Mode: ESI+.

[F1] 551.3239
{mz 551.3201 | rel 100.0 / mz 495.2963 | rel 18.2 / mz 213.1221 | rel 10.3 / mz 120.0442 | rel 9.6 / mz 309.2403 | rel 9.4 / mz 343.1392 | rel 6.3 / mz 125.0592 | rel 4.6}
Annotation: Unknown. RT 11.1 min.

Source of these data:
Source: Burkholderia
Acquired on: impact
Preparation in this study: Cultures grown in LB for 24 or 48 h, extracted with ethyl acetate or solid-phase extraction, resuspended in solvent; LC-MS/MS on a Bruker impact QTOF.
Medium: LB
Time: 48 h
Strain: Burkholderia multivorans CF-1
Extract: solid-phase extraction
Project: Burkholderia trimethoprim LB
